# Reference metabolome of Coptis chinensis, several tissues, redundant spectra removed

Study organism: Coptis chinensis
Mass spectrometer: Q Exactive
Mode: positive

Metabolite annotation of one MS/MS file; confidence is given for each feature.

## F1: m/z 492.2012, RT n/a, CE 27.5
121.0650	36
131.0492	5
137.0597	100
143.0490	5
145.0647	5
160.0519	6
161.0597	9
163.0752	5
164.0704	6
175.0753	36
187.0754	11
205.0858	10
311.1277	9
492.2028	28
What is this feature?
Best ion formula, uncertain: C28H30NO7+.
Assigned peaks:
- 492.2028 C28H30NO7+ (precursor)
- 311.1277 C19H19O4+
- 205.0858 C12H13O3+
- 187.0754 C12H11O2+
- 175.0753 C11H11O2+
- 164.0704 C9H10NO2+
- 163.0752 C10H11O2+
- 161.0597 C10H9O2+
- 145.0647 C10H9O+
- 143.0490 C10H7O+
- 137.0597 C8H9O2+
- 131.0492 C9H7O+
- 121.0650 C8H9O+

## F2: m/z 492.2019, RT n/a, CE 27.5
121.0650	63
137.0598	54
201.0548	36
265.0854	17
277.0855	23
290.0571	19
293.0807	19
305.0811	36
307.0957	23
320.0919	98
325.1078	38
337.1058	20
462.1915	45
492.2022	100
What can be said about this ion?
The ion is C28H30NO7+. Class: 2-arylbenzofuran flavonoids.
Assigned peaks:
- 492.2022 C28H30NO7+ (precursor)
- 462.1915 C27H28NO6+ (loss of CH2O)
- 325.1078 C19H17O5+
- 320.0919 C19H14NO4+
- 307.0957 C19H15O4+
- 305.0811 C19H13O4+
- 293.0807 C18H13O4+
- 290.0571 C18H10O4+•
- 277.0855 C18H13O3+
- 265.0854 C17H13O3+
- 201.0548 C12H9O3+
- 137.0598 C8H9O2+
- 121.0650 C8H9O+

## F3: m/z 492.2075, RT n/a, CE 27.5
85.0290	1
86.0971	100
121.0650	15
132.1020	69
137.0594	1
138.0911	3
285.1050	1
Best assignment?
Formula only (level 4): ion C21H34NO12+; adduct uncertain.
Assigned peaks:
- 121.0650 C8H9O+

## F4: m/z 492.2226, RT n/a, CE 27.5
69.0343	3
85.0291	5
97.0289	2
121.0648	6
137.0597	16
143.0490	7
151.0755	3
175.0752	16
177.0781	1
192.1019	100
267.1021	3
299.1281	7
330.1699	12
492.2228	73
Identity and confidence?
Ion C25H34NO9+, likely [M+H]+ of C25H33NO9; structure open.
Assigned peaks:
- 492.2228 C25H34NO9+ (precursor)
- 330.1699 C19H24NO4+
- 299.1281 C18H19O4+
- 192.1019 C11H14NO2+
- 175.0752 C11H11O2+
- 143.0490 C10H7O+
- 137.0597 C8H9O2+
- 121.0648 C8H9O+
- 85.0291 C4H5O2+

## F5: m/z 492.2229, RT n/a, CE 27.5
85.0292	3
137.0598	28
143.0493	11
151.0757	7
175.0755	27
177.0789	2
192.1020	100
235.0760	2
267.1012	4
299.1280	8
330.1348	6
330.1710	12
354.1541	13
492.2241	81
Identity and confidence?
Ion C25H34NO9+, likely [M+H]+ of C25H33NO9; structure open.
Assigned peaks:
- 492.2241 C25H34NO9+ (precursor)
- 354.1541 C17H24NO7+
- 330.1710 C19H24NO4+
- 330.1348 C18H20NO5+
- 299.1280 C18H19O4+
- 267.1012 C17H15O3+
- 192.1020 C11H14NO2+
- 175.0755 C11H11O2+
- 151.0757 C9H11O2+
- 143.0493 C10H7O+
- 137.0598 C8H9O2+

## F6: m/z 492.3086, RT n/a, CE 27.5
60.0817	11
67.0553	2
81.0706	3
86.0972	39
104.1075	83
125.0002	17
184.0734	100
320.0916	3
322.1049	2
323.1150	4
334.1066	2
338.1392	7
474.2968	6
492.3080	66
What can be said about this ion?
Fragments are those of a lysophosphatidylcholine. Mass fits LPC 16:2, C24H46NO7P, as [M+H]+.
Assigned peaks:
- 492.3080 C24H47NO7P+ (precursor)
- 474.2968 C24H45NO6P+ (loss of H2O)
- 184.0734 C5H15NO4P+
- 125.0002 C2H6O4P+
- 104.1075 C5H14NO+
- 86.0972 C5H12N+
- 60.0817 C3H10N+

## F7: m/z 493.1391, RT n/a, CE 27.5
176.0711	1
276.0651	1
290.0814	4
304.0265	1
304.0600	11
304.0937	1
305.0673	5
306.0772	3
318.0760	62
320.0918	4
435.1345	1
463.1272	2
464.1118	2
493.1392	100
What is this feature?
Ion C29H21N2O6+, likely [M+H]+ of C29H20N2O6; structure open.
Assigned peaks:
- 493.1392 C29H21N2O6+ (precursor)
- 320.0918 C19H14NO4+
- 318.0760 C19H12NO4+
- 306.0772 C18H12NO4+
- 304.0600 C18H10NO4+
- 290.0814 C18H12NO3+

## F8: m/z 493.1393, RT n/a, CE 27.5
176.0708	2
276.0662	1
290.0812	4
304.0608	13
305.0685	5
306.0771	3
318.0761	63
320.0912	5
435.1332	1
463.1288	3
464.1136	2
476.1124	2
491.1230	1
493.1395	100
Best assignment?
Ion C29H21N2O6+, likely [M+H]+ of C29H20N2O6; structure open.
Assigned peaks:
- 493.1395 C29H21N2O6+ (precursor)
- 463.1288 C28H19N2O5+ (loss of CH2O)
- 320.0912 C19H14NO4+
- 318.0761 C19H12NO4+
- 306.0771 C18H12NO4+
- 304.0608 C18H10NO4+
- 290.0812 C18H12NO3+

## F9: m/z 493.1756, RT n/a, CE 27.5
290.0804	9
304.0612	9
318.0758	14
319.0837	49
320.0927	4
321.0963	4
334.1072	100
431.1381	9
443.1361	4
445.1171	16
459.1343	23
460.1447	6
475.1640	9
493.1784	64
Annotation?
Best ion formula, uncertain: C30H25N2O5+.
Assigned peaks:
- 493.1784 C30H25N2O5+ (precursor)
- 475.1640 C30H23N2O4+ (loss of H2O)
- 459.1343 C29H19N2O4+ (loss of CH6O)
- 445.1171 C28H17N2O4+ (loss of C2H8O)
- 431.1381 C28H19N2O3+ (loss of C2H6O2)
- 334.1072 C20H16NO4+
- 320.0927 C19H14NO4+
- 319.0837 C19H13NO4+•
- 318.0758 C19H12NO4+
- 304.0612 C18H10NO4+
- 290.0804 C18H12NO3+

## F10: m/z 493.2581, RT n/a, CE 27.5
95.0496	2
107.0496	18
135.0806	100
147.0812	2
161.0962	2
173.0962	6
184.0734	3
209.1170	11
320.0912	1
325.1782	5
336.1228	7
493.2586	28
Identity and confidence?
Ion C30H37O6+, likely [M+H]+ of C30H36O6; structure open.
Assigned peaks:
- 493.2586 C30H37O6+ (precursor)
- 209.1170 C12H17O3+
- 173.0962 C12H13O+
- 135.0806 C9H11O+
- 107.0496 C7H7O+
Possible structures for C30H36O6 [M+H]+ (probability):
- C=C(C)c1ccc(OCC(O)COc2ccc(C(C)(C)c3ccc(OCC(O)CO)cc3)cc2)cc1 (in silico) 18%
- not listed 82%

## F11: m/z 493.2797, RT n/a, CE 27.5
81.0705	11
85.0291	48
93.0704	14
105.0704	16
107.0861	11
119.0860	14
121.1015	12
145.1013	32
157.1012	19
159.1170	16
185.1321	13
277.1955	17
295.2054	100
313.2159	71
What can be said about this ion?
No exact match. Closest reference: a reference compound, CC12CCC(OC3OC(CO)C(O)C(O)C3O)CC1=CCC1C2CCC2(C)C(C3=CC(=O)OC3)CCC12O ([M+H]+ 535.2902), shifted by -42.0106 (-C2H2O). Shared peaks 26, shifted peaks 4. Likely C27H40O8, observed as [M+H]+. The link is tentative.
Assigned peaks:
- 313.2159 C21H29O2+
- 295.2054 C21H27O+
- 185.1321 C14H17+
- 159.1170 C12H15+
- 157.1012 C12H13+
- 145.1013 C11H13+
- 121.1015 C9H13+
- 119.0860 C9H11+
- 107.0861 C8H11+
- 105.0704 C8H9+
- 93.0704 C7H9+
- 85.0291 C4H5O2+
- 81.0705 C6H9+

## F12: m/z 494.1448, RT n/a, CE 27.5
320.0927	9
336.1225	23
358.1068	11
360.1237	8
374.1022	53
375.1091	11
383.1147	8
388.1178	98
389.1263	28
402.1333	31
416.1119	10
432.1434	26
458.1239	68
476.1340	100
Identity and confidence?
The ion is C26H24NO9+.
Assigned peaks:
- 476.1340 C26H22NO8+ (loss of H2O)
- 458.1239 C26H20NO7+ (loss of 2 H2O)
- 432.1434 C25H22NO6+ (loss of CH2O3)
- 416.1119 C24H18NO6+ (loss of C2H6O3)
- 402.1333 C24H20NO5+ (loss of C2H4O4)
- 389.1263 C23H19NO5+•
- 388.1178 C23H18NO5+
- 375.1091 C19H19O8+
- 374.1022 C22H16NO5+
- 360.1237 C22H18NO4+
- 358.1068 C22H16NO4+
- 336.1225 C20H18NO4+
- 320.0927 C19H14NO4+
